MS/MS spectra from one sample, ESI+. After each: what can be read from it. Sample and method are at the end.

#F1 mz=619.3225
[200.0919 [26%] <C9H14NO4+> | 182.0813 [100%] <C9H12NO3+> | 170.0813 [38%] <C8H12NO3+> | 168.0656 [28%] <C8H10NO3+> | 150.0551 [24%] <C8H8NO2+> | 124.0759 [28%] <C7H10NO+> | 122.0603 [47%] <C7H8NO+> | 111.0444 [36%] <C6H7O2+> | 93.0704 [18%] <C7H9+> | 81.0705 [48%] <C6H9+>]
Result: Ion formula C32H47N2O10+; adduct and structure open. tR 4.9 min.
Possible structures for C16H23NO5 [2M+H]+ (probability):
COC(=O)C1(C(O)C2C=CCCC2)NC(=O)C2CCOC21C: 0.30
CN1C(=O)C(CCO)C2(C)OC(=O)C12C(O)C1C=CCCC1: 0.06
CC12OCC(=O)C1(C(O)C1C=CCCC1)NC(=O)C2CCO: 0.04
not listed: 0.60

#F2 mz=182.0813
[182.0835 [6%] <C9H12NO3+ (precursor)> | 168.0658 [12%] <C8H10NO3+ (CH2 lost)> | 150.0552 [22%] <C8H8NO2+ (CH4O lost)> | 130.9819 [52%] | 123.0680 [22%] <C7H9NO+•> | 122.0603 [100%] <C7H8NO+ (C2H4O2 lost)> | 116.9664 [23%] | 94.0656 [91%] <C6H8N+ (C3H4O3 lost)> | 79.0547 [10%] <C6H7+> | 67.0549 [22%] <C5H7+>]
Result: Ion formula C9H12NO3+; adduct and structure open. tR 4.9 min.

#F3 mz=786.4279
[731.8753 [7%] | 614.7099 [7%] | 303.3326 [16%] | 127.0753 [32%] <C7H11O2+> | 109.0654 [6%] <C7H9O+> | 88.0763 [8%] <C4H10NO+> | 85.0287 [9%] <C4H5O2+> | 83.0497 [100%] <C5H7O+> | 81.0704 [19%] <C6H9+> | 55.0551 [7%] <C4H7+>]
Result: Ion formula C39H64NO15+; adduct and structure open. tR 5.0 min.

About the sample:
Instrument: Q Exactive HF
Preparation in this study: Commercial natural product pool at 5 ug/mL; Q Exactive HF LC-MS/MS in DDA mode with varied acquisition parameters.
Dose: 5 ug/mL
Material: commercial natural products pool
Method: DDA, NCE 50
Title: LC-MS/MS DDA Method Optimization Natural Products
Tags: Natural compounds, Parameters, DDA
